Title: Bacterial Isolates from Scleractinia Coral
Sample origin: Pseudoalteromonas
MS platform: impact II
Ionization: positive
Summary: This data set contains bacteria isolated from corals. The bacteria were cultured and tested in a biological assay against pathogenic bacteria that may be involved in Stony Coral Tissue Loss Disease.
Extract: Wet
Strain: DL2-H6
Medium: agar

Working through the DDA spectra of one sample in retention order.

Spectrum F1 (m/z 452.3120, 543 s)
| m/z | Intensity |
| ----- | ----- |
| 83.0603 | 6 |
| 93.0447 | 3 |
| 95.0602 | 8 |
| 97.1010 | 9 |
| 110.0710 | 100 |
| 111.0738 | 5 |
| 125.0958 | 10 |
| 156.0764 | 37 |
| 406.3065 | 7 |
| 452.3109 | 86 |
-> Ion C24H42N3O5+, likely [M+H]+ of C24H41N3O5; structure open. Class: Carboxylic acids and derivatives. Confidence 0.92.
Annotated peaks: 83.0603 = C4H7N2+ | 95.0602 = C5H7N2+ | 97.1010 = C7H13+ | 110.0710 = C5H8N3+ | 125.0958 = C8H13O+ | 156.0764 = C6H10N3O2+ | 406.3065 = C23H40N3O3+ | 452.3109 = C24H42N3O5+ precursor
Possible structures for C24H41N3O5 [M+H]+ (probability): O=C(O)CCCCCCCCCCCCCCCCC(=O)NC(Cc1cnc[nH]1)C(=O)O (in silico) (12%) | O=C(CCCCCCCC1OC1CCCCCCCCO)NC(Cc1cnc[nH]1)C(=O)O (in silico) (4%) | other (84%)

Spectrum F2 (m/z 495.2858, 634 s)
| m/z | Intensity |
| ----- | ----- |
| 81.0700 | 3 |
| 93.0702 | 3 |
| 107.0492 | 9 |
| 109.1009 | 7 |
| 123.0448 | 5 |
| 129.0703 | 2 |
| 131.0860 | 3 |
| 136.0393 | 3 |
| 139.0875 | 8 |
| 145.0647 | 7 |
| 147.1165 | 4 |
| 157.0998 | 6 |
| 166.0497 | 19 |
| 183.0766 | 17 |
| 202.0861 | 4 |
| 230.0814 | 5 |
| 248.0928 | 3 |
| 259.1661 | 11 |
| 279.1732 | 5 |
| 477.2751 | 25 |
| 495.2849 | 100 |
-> Ion C29H39N2O5+, likely [M+H]+ of C29H38N2O5; structure open. Confidence 0.93.
Annotated peaks: 81.0700 = C6H9+ | 93.0702 = C7H9+ | 107.0492 = C7H7O+ | 109.1009 = C8H13+ | 123.0448 = C7H7O2+ | 129.0703 = C10H9+ | 131.0860 = C10H11+ | 136.0393 = C7H6NO2+ | 139.0875 = C7H11N2O+ | 145.0647 = C10H9O+ | 147.1165 = C11H15+ | 166.0497 = C8H8NO3+ | 183.0766 = C8H11N2O3+ | 202.0861 = C12H12NO2+ | 230.0814 = C13H12NO3+ | 248.0928 = C13H14NO4+ | 259.1661 = C12H23N2O4+ | 279.1732 = C20H23O+ | 477.2751 = C29H37N2O4+ | 495.2849 = C29H39N2O5+ precursor
Possible structures for C29H38N2O5 [M+H]+ (probability): Ikarugamycin epoxide, CCC1C(C)CC2C3CC4C=CC(O)=C5C(=O)NC(CCCNC(=O)C=CCC4C3C3OC3C12)C5=O (17%) | Xanthobaccin C, CCC1CC2CC3C4CC=CC(=O)NCCCC5NC(=O)C(=C5O)C(=O)C=CC4CC(=O)C3C2C1C (4%) | other (79%)

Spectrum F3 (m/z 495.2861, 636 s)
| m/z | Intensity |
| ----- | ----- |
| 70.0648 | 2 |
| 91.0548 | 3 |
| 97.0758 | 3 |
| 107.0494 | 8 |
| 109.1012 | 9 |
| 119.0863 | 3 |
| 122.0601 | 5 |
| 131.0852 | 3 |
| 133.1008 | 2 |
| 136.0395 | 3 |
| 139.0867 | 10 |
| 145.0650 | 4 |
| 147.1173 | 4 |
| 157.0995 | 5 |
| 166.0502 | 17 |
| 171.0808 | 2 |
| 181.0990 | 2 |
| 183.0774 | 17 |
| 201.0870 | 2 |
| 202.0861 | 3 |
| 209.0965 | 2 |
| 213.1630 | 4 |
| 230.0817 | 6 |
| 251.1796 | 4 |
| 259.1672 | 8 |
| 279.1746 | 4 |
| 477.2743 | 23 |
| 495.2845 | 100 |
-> Ion C29H39N2O5+, likely [M+H]+ of C29H38N2O5; structure open. Confidence 0.93.
Annotated peaks: 70.0648 = C4H8N+ | 91.0548 = C7H7+ | 97.0758 = C5H9N2+ | 107.0494 = C7H7O+ | 109.1012 = C8H13+ | 119.0863 = C9H11+ | 122.0601 = C7H8NO+ | 131.0852 = C10H11+ | 133.1008 = C10H13+ | 136.0395 = C7H6NO2+ | 139.0867 = C7H11N2O+ | 145.0650 = C10H9O+ | 147.1173 = C11H15+ | 166.0502 = C8H8NO3+ | 171.0808 = C12H11O+ | 183.0774 = C8H11N2O3+ | 201.0870 = C8H13N2O4+ | 202.0861 = C12H12NO2+ | 209.0965 = C15H13O+ | 213.1630 = C16H21+ | 230.0817 = C13H12NO3+ | 251.1796 = C19H23+ | 279.1746 = C20H23O+ | 477.2743 = C29H37N2O4+ | 495.2845 = C29H39N2O5+ precursor
Possible structures for C29H38N2O5 [M+H]+ (probability): Ikarugamycin epoxide, CCC1C(C)CC2C3CC4C=CC(O)=C5C(=O)NC(CCCNC(=O)C=CCC4C3C3OC3C12)C5=O (17%) | Xanthobaccin C, CCC1CC2CC3C4CC=CC(=O)NCCCC5NC(=O)C(=C5O)C(=O)C=CC4CC(=O)C3C2C1C (4%) | other (79%)

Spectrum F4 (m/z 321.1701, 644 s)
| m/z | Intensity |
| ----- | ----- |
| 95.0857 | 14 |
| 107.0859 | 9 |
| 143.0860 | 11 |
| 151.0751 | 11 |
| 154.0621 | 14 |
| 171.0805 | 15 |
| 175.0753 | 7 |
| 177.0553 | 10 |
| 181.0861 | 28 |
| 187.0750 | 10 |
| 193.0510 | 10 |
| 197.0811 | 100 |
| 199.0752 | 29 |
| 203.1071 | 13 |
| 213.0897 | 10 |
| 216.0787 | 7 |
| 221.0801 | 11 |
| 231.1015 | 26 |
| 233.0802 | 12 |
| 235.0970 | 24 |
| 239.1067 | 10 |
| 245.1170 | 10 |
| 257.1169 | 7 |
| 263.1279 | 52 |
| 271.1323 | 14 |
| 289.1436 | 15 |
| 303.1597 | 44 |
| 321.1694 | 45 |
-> Ion C18H25O5+, likely [M+H]+ of C18H24O5; structure open. Confidence 0.81.
Annotated peaks: 95.0857 = C7H11+ | 107.0859 = C8H11+ | 143.0860 = C11H11+ | 151.0751 = C9H11O2+ | 154.0621 = C8H10O3+• | 171.0805 = C12H11O+ | 175.0753 = C11H11O2+ | 177.0553 = C10H9O3+ | 181.0861 = C10H13O3+ | 187.0750 = C12H11O2+ | 197.0811 = C10H13O4+ | 203.1071 = C13H15O2+ | 221.0801 = C12H13O4+ | 231.1015 = C14H15O3+ | 233.0802 = C13H13O4+ | 235.0970 = C13H15O4+ | 239.1067 = C16H15O2+ | 245.1170 = C15H17O3+ | 257.1169 = C16H17O3+ | 263.1279 = C15H19O4+ | 271.1323 = C17H19O3+ | 289.1436 = C17H21O4+ | 303.1597 = C18H23O4+ | 321.1694 = C18H25O5+ precursor
Possible structures for C18H24O5 [M+H]+ (probability): Pseudoalteromone A, COC1=C(OC)C(=O)C(CC=C(C)CCCC(C)=O)=C(C)C1=O (15%) | COc1c(O)c(C)c2c(c1OC)OC(C)(CCCC(C)=O)C=C2 (in silico) (3%) | other (82%)

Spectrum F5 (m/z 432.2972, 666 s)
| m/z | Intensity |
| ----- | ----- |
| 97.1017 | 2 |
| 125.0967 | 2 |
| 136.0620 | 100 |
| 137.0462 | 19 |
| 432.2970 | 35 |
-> Ion C23H38N5O3+, likely [M+H]+ of C23H37N5O3; structure open. Class: Imidazopyrimidines. Confidence 0.96.
Annotated peaks: 136.0620 = C5H6N5+ | 137.0462 = C5H5N4O+ | 432.2970 = C23H38N5O3+ precursor
Possible structures for C23H37N5O3 [M+H]+ (probability): O=C(O)CCCCCCCCCCCCCCCCC(=O)Nc1ncnc2nc[nH]c12 (in silico) (13%) | 9-(6-aminopurin-9-yl)-8-oxooctadecanoic acid, CCCCCCCCCC(C(=O)CCCCCCC(=O)O)n1cnc2c(N)ncnc21 (5%) | 10-(6-aminopurin-9-yl)-8-oxooctadecanoic acid, CCCCCCCCC(CC(=O)CCCCCCC(=O)O)n1cnc2c(N)ncnc21 (3%) | other (79%)

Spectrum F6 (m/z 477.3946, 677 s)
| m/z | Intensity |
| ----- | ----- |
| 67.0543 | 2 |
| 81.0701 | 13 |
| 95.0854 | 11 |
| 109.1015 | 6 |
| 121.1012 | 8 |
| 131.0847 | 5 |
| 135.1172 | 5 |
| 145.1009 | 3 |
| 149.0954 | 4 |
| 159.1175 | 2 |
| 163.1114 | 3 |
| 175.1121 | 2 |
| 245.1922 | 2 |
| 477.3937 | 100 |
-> The ion is C30H53O4+. Confidence 0.99.
Annotated peaks: 67.0543 = C5H7+ | 81.0701 = C6H9+ | 95.0854 = C7H11+ | 109.1015 = C8H13+ | 121.1012 = C9H13+ | 131.0847 = C10H11+ | 135.1172 = C10H15+ | 145.1009 = C11H13+ | 149.0954 = C10H13O+ | 159.1175 = C12H15+ | 163.1114 = C11H15O+ | 175.1121 = C12H15O+ | 477.3937 = C30H53O4+ precursor

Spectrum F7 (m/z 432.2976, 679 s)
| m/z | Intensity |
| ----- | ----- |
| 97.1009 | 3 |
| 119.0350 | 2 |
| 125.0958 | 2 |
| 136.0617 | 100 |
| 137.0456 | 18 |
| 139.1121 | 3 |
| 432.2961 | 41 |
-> Ion C23H38N5O3+, likely [M+H]+ of C23H37N5O3; structure open. Class: Imidazopyrimidines. Confidence 0.96.
Annotated peaks: 136.0617 = C5H6N5+ | 137.0456 = C5H5N4O+ | 432.2961 = C23H38N5O3+ precursor
Possible structures for C23H37N5O3 [M+H]+ (probability): O=C(O)CCCCCCCCCCCCCCCCC(=O)Nc1ncnc2nc[nH]c12 (in silico) (13%) | 9-(6-aminopurin-9-yl)-8-oxooctadecanoic acid, CCCCCCCCCC(C(=O)CCCCCCC(=O)O)n1cnc2c(N)ncnc21 (5%) | 10-(6-aminopurin-9-yl)-8-oxooctadecanoic acid, CCCCCCCCC(CC(=O)CCCCCCC(=O)O)n1cnc2c(N)ncnc21 (3%) | other (79%)

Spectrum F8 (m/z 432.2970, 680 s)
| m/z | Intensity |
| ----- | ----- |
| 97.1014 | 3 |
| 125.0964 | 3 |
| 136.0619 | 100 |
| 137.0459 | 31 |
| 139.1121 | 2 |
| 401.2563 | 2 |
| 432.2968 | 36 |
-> Ion C23H38N5O3+, likely [M+H]+ of C23H37N5O3; structure open. Class: Imidazopyrimidines. Confidence 0.96.
Annotated peaks: 136.0619 = C5H6N5+ | 137.0459 = C5H5N4O+ | 432.2968 = C23H38N5O3+ precursor
Possible structures for C23H37N5O3 [M+H]+ (probability): O=C(O)CCCCCCCCCCCCCCCCC(=O)Nc1ncnc2nc[nH]c12 (in silico) (13%) | 9-(6-aminopurin-9-yl)-8-oxooctadecanoic acid, CCCCCCCCCC(C(=O)CCCCCCC(=O)O)n1cnc2c(N)ncnc21 (5%) | 10-(6-aminopurin-9-yl)-8-oxooctadecanoic acid, CCCCCCCCC(CC(=O)CCCCCCC(=O)O)n1cnc2c(N)ncnc21 (3%) | other (79%)

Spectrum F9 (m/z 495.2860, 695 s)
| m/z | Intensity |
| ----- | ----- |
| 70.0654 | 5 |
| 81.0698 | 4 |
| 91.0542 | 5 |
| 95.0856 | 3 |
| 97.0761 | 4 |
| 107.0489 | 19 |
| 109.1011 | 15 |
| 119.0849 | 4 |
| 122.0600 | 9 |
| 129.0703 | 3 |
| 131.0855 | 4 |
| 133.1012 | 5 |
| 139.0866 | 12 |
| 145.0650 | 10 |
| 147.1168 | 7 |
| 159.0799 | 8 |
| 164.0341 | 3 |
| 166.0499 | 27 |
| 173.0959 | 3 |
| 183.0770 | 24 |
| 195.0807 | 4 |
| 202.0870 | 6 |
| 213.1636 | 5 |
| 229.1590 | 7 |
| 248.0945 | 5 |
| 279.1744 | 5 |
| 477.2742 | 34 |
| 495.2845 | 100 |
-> Ion C29H39N2O5+, likely [M+H]+ of C29H38N2O5; structure open. Confidence 0.93.
Annotated peaks: 70.0654 = C4H8N+ | 81.0698 = C6H9+ | 91.0542 = C7H7+ | 95.0856 = C7H11+ | 97.0761 = C5H9N2+ | 107.0489 = C7H7O+ | 109.1011 = C8H13+ | 119.0849 = C9H11+ | 122.0600 = C7H8NO+ | 129.0703 = C10H9+ | 131.0855 = C10H11+ | 133.1012 = C10H13+ | 139.0866 = C7H11N2O+ | 145.0650 = C10H9O+ | 147.1168 = C11H15+ | 159.0799 = C11H11O+ | 164.0341 = C8H6NO3+ | 166.0499 = C8H8NO3+ | 173.0959 = C12H13O+ | 183.0770 = C8H11N2O3+ | 195.0807 = C14H11O+ | 202.0870 = C12H12NO2+ | 213.1636 = C16H21+ | 229.1590 = C16H21O+ | 248.0945 = C16H12N2O+• | 279.1744 = C20H23O+ | 477.2742 = C29H37N2O4+ | 495.2845 = C29H39N2O5+ precursor
Possible structures for C29H38N2O5 [M+H]+ (probability): Ikarugamycin epoxide, CCC1C(C)CC2C3CC4C=CC(O)=C5C(=O)NC(CCCNC(=O)C=CCC4C3C3OC3C12)C5=O (16%) | Xanthobaccin C, CCC1CC2CC3C4CC=CC(=O)NCCCC5NC(=O)C(=C5O)C(=O)C=CC4CC(=O)C3C2C1C (4%) | other (80%)

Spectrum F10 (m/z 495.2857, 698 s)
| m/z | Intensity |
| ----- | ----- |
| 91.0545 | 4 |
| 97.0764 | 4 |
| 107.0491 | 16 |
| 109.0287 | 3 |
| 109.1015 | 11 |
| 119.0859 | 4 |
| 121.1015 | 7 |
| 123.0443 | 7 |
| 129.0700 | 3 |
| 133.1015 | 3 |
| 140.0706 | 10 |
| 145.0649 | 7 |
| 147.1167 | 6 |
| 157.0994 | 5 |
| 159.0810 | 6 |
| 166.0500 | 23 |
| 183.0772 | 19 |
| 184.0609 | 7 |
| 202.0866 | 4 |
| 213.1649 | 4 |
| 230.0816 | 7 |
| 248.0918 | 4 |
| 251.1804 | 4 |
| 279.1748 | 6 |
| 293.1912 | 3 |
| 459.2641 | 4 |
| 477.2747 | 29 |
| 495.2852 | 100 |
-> Ion C29H39N2O5+, likely [M+H]+ of C29H38N2O5; structure open. Confidence 0.93.
Annotated peaks: 91.0545 = C7H7+ | 97.0764 = C5H9N2+ | 107.0491 = C7H7O+ | 109.0287 = C6H5O2+ | 109.1015 = C8H13+ | 119.0859 = C9H11+ | 121.1015 = C9H13+ | 123.0443 = C7H7O2+ | 129.0700 = C10H9+ | 133.1015 = C10H13+ | 140.0706 = C7H10NO2+ | 145.0649 = C10H9O+ | 147.1167 = C11H15+ | 159.0810 = C11H11O+ | 166.0500 = C8H8NO3+ | 183.0772 = C8H11N2O3+ | 184.0609 = C8H10NO4+ | 202.0866 = C12H12NO2+ | 213.1649 = C16H21+ | 230.0816 = C13H12NO3+ | 248.0918 = C13H14NO4+ | 251.1804 = C19H23+ | 279.1748 = C20H23O+ | 293.1912 = C21H25O+ | 459.2641 = C29H35N2O3+ | 477.2747 = C29H37N2O4+ | 495.2852 = C29H39N2O5+ precursor
Possible structures for C29H38N2O5 [M+H]+ (probability): Ikarugamycin epoxide, CCC1C(C)CC2C3CC4C=CC(O)=C5C(=O)NC(CCCNC(=O)C=CCC4C3C3OC3C12)C5=O (16%) | Xanthobaccin C, CCC1CC2CC3C4CC=CC(=O)NCCCC5NC(=O)C(=C5O)C(=O)C=CC4CC(=O)C3C2C1C (4%) | other (80%)

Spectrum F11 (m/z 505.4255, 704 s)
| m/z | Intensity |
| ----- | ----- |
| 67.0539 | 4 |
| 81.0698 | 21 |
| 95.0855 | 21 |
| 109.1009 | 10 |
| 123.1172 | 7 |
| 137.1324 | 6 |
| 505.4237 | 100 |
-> The ion is C32H57O4+. Confidence 0.95.
Annotated peaks: 67.0539 = C5H7+ | 81.0698 = C6H9+ | 95.0855 = C7H11+ | 109.1009 = C8H13+ | 123.1172 = C9H15+ | 137.1324 = C10H17+ | 505.4237 = C32H57O4+ precursor

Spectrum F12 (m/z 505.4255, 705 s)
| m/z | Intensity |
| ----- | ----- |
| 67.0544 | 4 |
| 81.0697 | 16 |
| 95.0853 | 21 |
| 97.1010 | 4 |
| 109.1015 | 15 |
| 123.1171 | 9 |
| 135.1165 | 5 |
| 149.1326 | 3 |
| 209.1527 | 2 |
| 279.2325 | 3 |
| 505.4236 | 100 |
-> The ion is C32H57O4+. Confidence 0.95.
Annotated peaks: 67.0544 = C5H7+ | 81.0697 = C6H9+ | 95.0853 = C7H11+ | 97.1010 = C7H13+ | 109.1015 = C8H13+ | 123.1171 = C9H15+ | 135.1165 = C10H15+ | 149.1326 = C11H17+ | 209.1527 = C13H21O2+ | 279.2325 = C18H31O2+ | 505.4236 = C32H57O4+ precursor

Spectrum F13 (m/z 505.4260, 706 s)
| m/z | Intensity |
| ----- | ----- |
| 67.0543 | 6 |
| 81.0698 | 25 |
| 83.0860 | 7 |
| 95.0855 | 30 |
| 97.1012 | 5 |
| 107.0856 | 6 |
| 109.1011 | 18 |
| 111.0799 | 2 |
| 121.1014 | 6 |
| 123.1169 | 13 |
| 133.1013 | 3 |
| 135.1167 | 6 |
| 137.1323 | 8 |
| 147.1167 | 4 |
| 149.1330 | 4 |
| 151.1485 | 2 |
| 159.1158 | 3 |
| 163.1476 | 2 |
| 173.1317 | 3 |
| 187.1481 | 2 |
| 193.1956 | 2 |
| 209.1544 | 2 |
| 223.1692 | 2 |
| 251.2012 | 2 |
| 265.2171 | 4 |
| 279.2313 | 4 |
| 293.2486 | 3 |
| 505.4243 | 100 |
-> The ion is C32H57O4+. Confidence 0.99.
Annotated peaks: 67.0543 = C5H7+ | 81.0698 = C6H9+ | 83.0860 = C6H11+ | 95.0855 = C7H11+ | 97.1012 = C7H13+ | 107.0856 = C8H11+ | 109.1011 = C8H13+ | 111.0799 = C7H11O+ | 121.1014 = C9H13+ | 123.1169 = C9H15+ | 133.1013 = C10H13+ | 135.1167 = C10H15+ | 137.1323 = C10H17+ | 147.1167 = C11H15+ | 149.1330 = C11H17+ | 151.1485 = C11H19+ | 159.1158 = C12H15+ | 163.1476 = C12H19+ | 173.1317 = C13H17+ | 187.1481 = C14H19+ | 193.1956 = C14H25+ | 209.1544 = C13H21O2+ | 223.1692 = C14H23O2+ | 251.2012 = C16H27O2+ | 265.2171 = C17H29O2+ | 279.2313 = C18H31O2+ | 293.2486 = C19H33O2+ | 505.4243 = C32H57O4+ precursor

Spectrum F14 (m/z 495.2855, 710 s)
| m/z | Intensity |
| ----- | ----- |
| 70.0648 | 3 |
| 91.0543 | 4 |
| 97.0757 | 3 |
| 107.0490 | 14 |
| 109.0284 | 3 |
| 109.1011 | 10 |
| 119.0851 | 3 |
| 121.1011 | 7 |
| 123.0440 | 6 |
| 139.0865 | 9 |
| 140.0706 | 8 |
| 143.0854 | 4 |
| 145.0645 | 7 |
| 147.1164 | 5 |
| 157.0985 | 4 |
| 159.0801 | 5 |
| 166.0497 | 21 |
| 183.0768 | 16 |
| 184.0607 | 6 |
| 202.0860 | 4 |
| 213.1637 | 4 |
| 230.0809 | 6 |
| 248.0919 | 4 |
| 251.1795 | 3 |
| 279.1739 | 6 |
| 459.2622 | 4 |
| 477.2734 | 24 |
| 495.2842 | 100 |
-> Ion C29H39N2O5+, likely [M+H]+ of C29H38N2O5; structure open. Confidence 0.95.
Annotated peaks: 70.0648 = C4H8N+ | 91.0543 = C7H7+ | 97.0757 = C5H9N2+ | 107.0490 = C7H7O+ | 109.0284 = C6H5O2+ | 109.1011 = C8H13+ | 119.0851 = C9H11+ | 121.1011 = C9H13+ | 123.0440 = C7H7O2+ | 139.0865 = C7H11N2O+ | 140.0706 = C7H10NO2+ | 143.0854 = C11H11+ | 145.0645 = C10H9O+ | 147.1164 = C11H15+ | 159.0801 = C11H11O+ | 166.0497 = C8H8NO3+ | 183.0768 = C8H11N2O3+ | 184.0607 = C8H10NO4+ | 202.0860 = C12H12NO2+ | 213.1637 = C16H21+ | 230.0809 = C13H12NO3+ | 248.0919 = C13H14NO4+ | 251.1795 = C19H23+ | 279.1739 = C20H23O+ | 459.2622 = C29H35N2O3+ | 477.2734 = C29H37N2O4+ | 495.2842 = C29H39N2O5+ precursor
Possible structures for C29H38N2O5 [M+H]+ (probability): Ikarugamycin epoxide, CCC1C(C)CC2C3CC4C=CC(O)=C5C(=O)NC(CCCNC(=O)C=CCC4C3C3OC3C12)C5=O (17%) | Xanthobaccin C, CCC1CC2CC3C4CC=CC(=O)NCCCC5NC(=O)C(=C5O)C(=O)C=CC4CC(=O)C3C2C1C (4%) | other (79%)

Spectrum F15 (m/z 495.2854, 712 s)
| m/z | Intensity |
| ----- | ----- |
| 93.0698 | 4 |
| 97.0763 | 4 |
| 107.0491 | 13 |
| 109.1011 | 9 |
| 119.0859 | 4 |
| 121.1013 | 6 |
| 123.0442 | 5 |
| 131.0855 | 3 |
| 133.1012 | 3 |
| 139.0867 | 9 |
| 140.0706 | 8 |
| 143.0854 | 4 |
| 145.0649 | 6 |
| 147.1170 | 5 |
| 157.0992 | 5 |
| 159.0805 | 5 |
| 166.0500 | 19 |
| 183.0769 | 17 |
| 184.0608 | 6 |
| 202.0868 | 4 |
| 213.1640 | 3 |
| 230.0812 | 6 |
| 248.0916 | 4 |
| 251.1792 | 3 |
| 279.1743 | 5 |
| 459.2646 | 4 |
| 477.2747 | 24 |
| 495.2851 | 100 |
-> Ion C29H39N2O5+, likely [M+H]+ of C29H38N2O5; structure open. Confidence 0.95.
Annotated peaks: 93.0698 = C7H9+ | 97.0763 = C5H9N2+ | 107.0491 = C7H7O+ | 109.1011 = C8H13+ | 119.0859 = C9H11+ | 121.1013 = C9H13+ | 123.0442 = C7H7O2+ | 131.0855 = C10H11+ | 133.1012 = C10H13+ | 139.0867 = C7H11N2O+ | 140.0706 = C7H10NO2+ | 143.0854 = C11H11+ | 145.0649 = C10H9O+ | 147.1170 = C11H15+ | 159.0805 = C11H11O+ | 166.0500 = C8H8NO3+ | 183.0769 = C8H11N2O3+ | 184.0608 = C8H10NO4+ | 202.0868 = C12H12NO2+ | 213.1640 = C16H21+ | 230.0812 = C13H12NO3+ | 248.0916 = C13H14NO4+ | 251.1792 = C19H23+ | 279.1743 = C20H23O+ | 459.2646 = C29H35N2O3+ | 477.2747 = C29H37N2O4+ | 495.2851 = C29H39N2O5+ precursor
Possible structures for C29H38N2O5 [M+H]+ (probability): Ikarugamycin epoxide, CCC1C(C)CC2C3CC4C=CC(O)=C5C(=O)NC(CCCNC(=O)C=CCC4C3C3OC3C12)C5=O (17%) | Xanthobaccin C, CCC1CC2CC3C4CC=CC(=O)NCCCC5NC(=O)C(=C5O)C(=O)C=CC4CC(=O)C3C2C1C (4%) | other (79%)

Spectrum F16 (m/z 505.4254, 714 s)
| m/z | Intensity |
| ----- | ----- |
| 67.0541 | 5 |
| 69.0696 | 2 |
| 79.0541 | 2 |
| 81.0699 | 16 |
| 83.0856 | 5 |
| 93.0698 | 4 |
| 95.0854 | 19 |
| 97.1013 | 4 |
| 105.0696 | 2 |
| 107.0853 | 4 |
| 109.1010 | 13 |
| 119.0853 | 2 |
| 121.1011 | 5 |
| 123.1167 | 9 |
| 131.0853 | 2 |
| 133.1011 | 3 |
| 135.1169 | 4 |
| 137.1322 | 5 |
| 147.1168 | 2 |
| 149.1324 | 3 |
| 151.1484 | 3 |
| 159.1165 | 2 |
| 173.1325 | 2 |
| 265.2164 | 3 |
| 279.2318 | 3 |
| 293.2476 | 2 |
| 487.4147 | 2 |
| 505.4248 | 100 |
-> The ion is C32H57O4+. Confidence 0.99.
Annotated peaks: 67.0541 = C5H7+ | 69.0696 = C5H9+ | 79.0541 = C6H7+ | 81.0699 = C6H9+ | 83.0856 = C6H11+ | 93.0698 = C7H9+ | 95.0854 = C7H11+ | 97.1013 = C7H13+ | 105.0696 = C8H9+ | 107.0853 = C8H11+ | 109.1010 = C8H13+ | 119.0853 = C9H11+ | 121.1011 = C9H13+ | 123.1167 = C9H15+ | 131.0853 = C10H11+ | 133.1011 = C10H13+ | 135.1169 = C10H15+ | 137.1322 = C10H17+ | 147.1168 = C11H15+ | 149.1324 = C11H17+ | 151.1484 = C11H19+ | 159.1165 = C12H15+ | 173.1325 = C13H17+ | 265.2164 = C17H29O2+ | 279.2318 = C18H31O2+ | 293.2476 = C19H33O2+ | 487.4147 = C32H55O3+ | 505.4248 = C32H57O4+ precursor

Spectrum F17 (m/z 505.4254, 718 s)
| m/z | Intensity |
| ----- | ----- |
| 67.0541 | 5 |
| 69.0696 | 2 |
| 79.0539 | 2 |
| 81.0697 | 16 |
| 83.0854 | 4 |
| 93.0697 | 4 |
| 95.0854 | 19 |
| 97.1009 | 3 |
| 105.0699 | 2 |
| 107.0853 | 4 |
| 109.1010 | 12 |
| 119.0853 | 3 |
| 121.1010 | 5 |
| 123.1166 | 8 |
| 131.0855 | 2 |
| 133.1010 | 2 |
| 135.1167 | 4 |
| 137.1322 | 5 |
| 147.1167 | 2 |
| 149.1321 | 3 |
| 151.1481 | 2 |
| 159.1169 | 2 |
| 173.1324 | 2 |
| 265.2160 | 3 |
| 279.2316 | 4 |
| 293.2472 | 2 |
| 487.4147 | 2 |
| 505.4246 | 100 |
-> The ion is C32H57O4+. Confidence 0.99.
Annotated peaks: 67.0541 = C5H7+ | 69.0696 = C5H9+ | 79.0539 = C6H7+ | 81.0697 = C6H9+ | 83.0854 = C6H11+ | 93.0697 = C7H9+ | 95.0854 = C7H11+ | 97.1009 = C7H13+ | 105.0699 = C8H9+ | 107.0853 = C8H11+ | 109.1010 = C8H13+ | 119.0853 = C9H11+ | 121.1010 = C9H13+ | 123.1166 = C9H15+ | 131.0855 = C10H11+ | 133.1010 = C10H13+ | 135.1167 = C10H15+ | 137.1322 = C10H17+ | 147.1167 = C11H15+ | 149.1321 = C11H17+ | 151.1481 = C11H19+ | 159.1169 = C12H15+ | 173.1324 = C13H17+ | 265.2160 = C17H29O2+ | 279.2316 = C18H31O2+ | 293.2472 = C19H33O2+ | 487.4147 = C32H55O3+ | 505.4246 = C32H57O4+ precursor

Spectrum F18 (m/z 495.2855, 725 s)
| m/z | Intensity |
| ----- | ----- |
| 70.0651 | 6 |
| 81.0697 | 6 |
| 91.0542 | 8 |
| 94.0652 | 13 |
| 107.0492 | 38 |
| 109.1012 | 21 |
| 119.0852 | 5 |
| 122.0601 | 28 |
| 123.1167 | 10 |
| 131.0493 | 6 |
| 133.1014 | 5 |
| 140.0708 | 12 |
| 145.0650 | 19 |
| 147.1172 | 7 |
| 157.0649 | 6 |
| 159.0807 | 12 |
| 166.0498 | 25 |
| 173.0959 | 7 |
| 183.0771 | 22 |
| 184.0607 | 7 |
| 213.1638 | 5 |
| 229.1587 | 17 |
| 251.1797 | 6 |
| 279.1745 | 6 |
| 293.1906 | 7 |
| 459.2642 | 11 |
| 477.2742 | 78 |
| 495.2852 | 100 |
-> Ion C29H39N2O5+, likely [M+H]+ of C29H38N2O5; structure open. Confidence 0.92.
Annotated peaks: 70.0651 = C4H8N+ | 81.0697 = C6H9+ | 91.0542 = C7H7+ | 94.0652 = C6H8N+ | 107.0492 = C7H7O+ | 109.1012 = C8H13+ | 119.0852 = C9H11+ | 122.0601 = C7H8NO+ | 123.1167 = C9H15+ | 131.0493 = C9H7O+ | 133.1014 = C10H13+ | 140.0708 = C7H10NO2+ | 145.0650 = C10H9O+ | 147.1172 = C11H15+ | 157.0649 = C11H9O+ | 159.0807 = C11H11O+ | 166.0498 = C8H8NO3+ | 173.0959 = C12H13O+ | 183.0771 = C8H11N2O3+ | 184.0607 = C8H10NO4+ | 213.1638 = C16H21+ | 229.1587 = C16H21O+ | 251.1797 = C19H23+ | 279.1745 = C20H23O+ | 293.1906 = C21H25O+ | 459.2642 = C29H35N2O3+ | 477.2742 = C29H37N2O4+ | 495.2852 = C29H39N2O5+ precursor
Possible structures for C29H38N2O5 [M+H]+ (probability): Ikarugamycin epoxide, CCC1C(C)CC2C3CC4C=CC(O)=C5C(=O)NC(CCCNC(=O)C=CCC4C3C3OC3C12)C5=O (29%) | Xanthobaccin C, CCC1CC2CC3C4CC=CC(=O)NCCCC5NC(=O)C(=C5O)C(=O)C=CC4CC(=O)C3C2C1C (5%) | other (66%)

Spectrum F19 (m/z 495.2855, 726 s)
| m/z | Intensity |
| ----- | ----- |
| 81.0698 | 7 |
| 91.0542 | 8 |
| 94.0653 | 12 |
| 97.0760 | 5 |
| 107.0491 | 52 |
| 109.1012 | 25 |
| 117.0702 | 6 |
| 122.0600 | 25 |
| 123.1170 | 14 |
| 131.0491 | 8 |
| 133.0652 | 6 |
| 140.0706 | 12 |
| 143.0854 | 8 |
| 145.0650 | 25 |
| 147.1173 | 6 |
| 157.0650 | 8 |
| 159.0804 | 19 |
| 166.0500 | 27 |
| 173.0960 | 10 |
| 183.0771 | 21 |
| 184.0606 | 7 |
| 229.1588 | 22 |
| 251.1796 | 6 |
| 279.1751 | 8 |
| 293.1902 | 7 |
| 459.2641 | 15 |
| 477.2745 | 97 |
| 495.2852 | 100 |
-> Ion C29H39N2O5+, likely [M+H]+ of C29H38N2O5; structure open. Confidence 0.92.
Annotated peaks: 81.0698 = C6H9+ | 91.0542 = C7H7+ | 94.0653 = C6H8N+ | 97.0760 = C5H9N2+ | 107.0491 = C7H7O+ | 109.1012 = C8H13+ | 117.0702 = C9H9+ | 122.0600 = C7H8NO+ | 123.1170 = C9H15+ | 131.0491 = C9H7O+ | 133.0652 = C9H9O+ | 140.0706 = C7H10NO2+ | 143.0854 = C11H11+ | 145.0650 = C10H9O+ | 147.1173 = C11H15+ | 157.0650 = C11H9O+ | 159.0804 = C11H11O+ | 166.0500 = C8H8NO3+ | 173.0960 = C12H13O+ | 183.0771 = C8H11N2O3+ | 184.0606 = C8H10NO4+ | 229.1588 = C16H21O+ | 251.1796 = C19H23+ | 279.1751 = C20H23O+ | 293.1902 = C21H25O+ | 459.2641 = C29H35N2O3+ | 477.2745 = C29H37N2O4+ | 495.2852 = C29H39N2O5+ precursor
Possible structures for C29H38N2O5 [M+H]+ (probability): Ikarugamycin epoxide, CCC1C(C)CC2C3CC4C=CC(O)=C5C(=O)NC(CCCNC(=O)C=CCC4C3C3OC3C12)C5=O (29%) | Xanthobaccin C, CCC1CC2CC3C4CC=CC(=O)NCCCC5NC(=O)C(=C5O)C(=O)C=CC4CC(=O)C3C2C1C (5%) | other (66%)

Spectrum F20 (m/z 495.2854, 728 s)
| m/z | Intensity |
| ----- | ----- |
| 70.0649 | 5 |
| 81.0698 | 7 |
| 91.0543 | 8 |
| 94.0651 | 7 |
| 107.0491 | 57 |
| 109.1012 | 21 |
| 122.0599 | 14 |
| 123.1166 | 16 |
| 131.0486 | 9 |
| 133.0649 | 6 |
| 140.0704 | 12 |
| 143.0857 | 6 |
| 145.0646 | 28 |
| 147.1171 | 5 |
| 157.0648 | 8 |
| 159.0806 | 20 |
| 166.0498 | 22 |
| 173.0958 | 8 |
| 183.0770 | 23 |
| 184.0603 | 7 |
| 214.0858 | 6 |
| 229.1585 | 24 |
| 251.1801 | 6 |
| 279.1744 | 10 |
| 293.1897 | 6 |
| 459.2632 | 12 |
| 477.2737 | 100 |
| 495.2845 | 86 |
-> Ion C29H39N2O5+, likely [M+H]+ of C29H38N2O5; structure open. Confidence 0.93.
Annotated peaks: 70.0649 = C4H8N+ | 81.0698 = C6H9+ | 91.0543 = C7H7+ | 94.0651 = C6H8N+ | 107.0491 = C7H7O+ | 109.1012 = C8H13+ | 122.0599 = C7H8NO+ | 123.1166 = C9H15+ | 131.0486 = C9H7O+ | 133.0649 = C9H9O+ | 140.0704 = C7H10NO2+ | 143.0857 = C11H11+ | 145.0646 = C10H9O+ | 147.1171 = C11H15+ | 157.0648 = C11H9O+ | 159.0806 = C11H11O+ | 166.0498 = C8H8NO3+ | 173.0958 = C12H13O+ | 183.0770 = C8H11N2O3+ | 184.0603 = C8H10NO4+ | 214.0858 = C13H12NO2+ | 229.1585 = C16H21O+ | 251.1801 = C19H23+ | 279.1744 = C20H23O+ | 293.1897 = C21H25O+ | 459.2632 = C29H35N2O3+ | 477.2737 = C29H37N2O4+ | 495.2845 = C29H39N2O5+ precursor
Possible structures for C29H38N2O5 [M+H]+ (probability): Ikarugamycin epoxide, CCC1C(C)CC2C3CC4C=CC(O)=C5C(=O)NC(CCCNC(=O)C=CCC4C3C3OC3C12)C5=O (29%) | Xanthobaccin C, CCC1CC2CC3C4CC=CC(=O)NCCCC5NC(=O)C(=C5O)C(=O)C=CC4CC(=O)C3C2C1C (5%) | other (66%)

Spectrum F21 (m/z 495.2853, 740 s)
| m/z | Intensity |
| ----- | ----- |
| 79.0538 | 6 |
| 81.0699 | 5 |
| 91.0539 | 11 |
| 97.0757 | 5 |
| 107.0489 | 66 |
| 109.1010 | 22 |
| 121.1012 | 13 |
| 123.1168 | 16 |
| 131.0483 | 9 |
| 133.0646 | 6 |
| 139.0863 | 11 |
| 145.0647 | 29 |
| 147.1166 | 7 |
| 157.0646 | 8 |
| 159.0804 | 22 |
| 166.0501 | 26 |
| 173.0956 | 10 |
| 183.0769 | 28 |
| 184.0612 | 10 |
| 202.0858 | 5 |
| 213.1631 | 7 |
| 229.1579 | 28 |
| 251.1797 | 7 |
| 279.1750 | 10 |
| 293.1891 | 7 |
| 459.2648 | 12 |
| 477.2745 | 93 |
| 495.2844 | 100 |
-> Ion C29H39N2O5+, likely [M+H]+ of C29H38N2O5; structure open. Confidence 0.95.
Annotated peaks: 79.0538 = C6H7+ | 81.0699 = C6H9+ | 91.0539 = C7H7+ | 97.0757 = C5H9N2+ | 107.0489 = C7H7O+ | 109.1010 = C8H13+ | 121.1012 = C9H13+ | 123.1168 = C9H15+ | 131.0483 = C9H7O+ | 133.0646 = C9H9O+ | 139.0863 = C7H11N2O+ | 145.0647 = C10H9O+ | 147.1166 = C11H15+ | 157.0646 = C11H9O+ | 159.0804 = C11H11O+ | 166.0501 = C8H8NO3+ | 173.0956 = C12H13O+ | 183.0769 = C8H11N2O3+ | 184.0612 = C8H10NO4+ | 202.0858 = C12H12NO2+ | 213.1631 = C16H21+ | 229.1579 = C16H21O+ | 251.1797 = C19H23+ | 279.1750 = C20H23O+ | 293.1891 = C21H25O+ | 459.2648 = C29H35N2O3+ | 477.2745 = C29H37N2O4+ | 495.2844 = C29H39N2O5+ precursor
Possible structures for C29H38N2O5 [M+H]+ (probability): Ikarugamycin epoxide, CCC1C(C)CC2C3CC4C=CC(O)=C5C(=O)NC(CCCNC(=O)C=CCC4C3C3OC3C12)C5=O (29%) | Xanthobaccin C, CCC1CC2CC3C4CC=CC(=O)NCCCC5NC(=O)C(=C5O)C(=O)C=CC4CC(=O)C3C2C1C (5%) | other (66%)

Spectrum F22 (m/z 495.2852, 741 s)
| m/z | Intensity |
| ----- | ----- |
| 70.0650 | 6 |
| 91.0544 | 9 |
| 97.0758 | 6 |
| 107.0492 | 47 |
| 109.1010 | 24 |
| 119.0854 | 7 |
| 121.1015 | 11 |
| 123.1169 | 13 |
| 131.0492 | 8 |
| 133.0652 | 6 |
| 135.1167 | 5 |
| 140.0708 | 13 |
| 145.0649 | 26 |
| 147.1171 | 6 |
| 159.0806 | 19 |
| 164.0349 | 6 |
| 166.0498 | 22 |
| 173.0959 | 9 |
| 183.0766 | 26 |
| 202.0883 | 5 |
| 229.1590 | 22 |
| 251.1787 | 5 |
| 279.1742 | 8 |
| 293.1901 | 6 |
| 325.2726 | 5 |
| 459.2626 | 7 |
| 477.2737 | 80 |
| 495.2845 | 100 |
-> Ion C29H39N2O5+, likely [M+H]+ of C29H38N2O5; structure open. Confidence 0.94.
Annotated peaks: 70.0650 = C4H8N+ | 91.0544 = C7H7+ | 97.0758 = C5H9N2+ | 107.0492 = C7H7O+ | 109.1010 = C8H13+ | 119.0854 = C9H11+ | 121.1015 = C9H13+ | 123.1169 = C9H15+ | 131.0492 = C9H7O+ | 133.0652 = C9H9O+ | 135.1167 = C10H15+ | 140.0708 = C7H10NO2+ | 145.0649 = C10H9O+ | 147.1171 = C11H15+ | 159.0806 = C11H11O+ | 164.0349 = C8H6NO3+ | 166.0498 = C8H8NO3+ | 173.0959 = C12H13O+ | 183.0766 = C8H11N2O3+ | 229.1590 = C16H21O+ | 251.1787 = C19H23+ | 279.1742 = C20H23O+ | 293.1901 = C21H25O+ | 459.2626 = C29H35N2O3+ | 477.2737 = C29H37N2O4+ | 495.2845 = C29H39N2O5+ precursor
Possible structures for C29H38N2O5 [M+H]+ (probability): Ikarugamycin epoxide, CCC1C(C)CC2C3CC4C=CC(O)=C5C(=O)NC(CCCNC(=O)C=CCC4C3C3OC3C12)C5=O (29%) | Xanthobaccin C, CCC1CC2CC3C4CC=CC(=O)NCCCC5NC(=O)C(=C5O)C(=O)C=CC4CC(=O)C3C2C1C (5%) | other (66%)
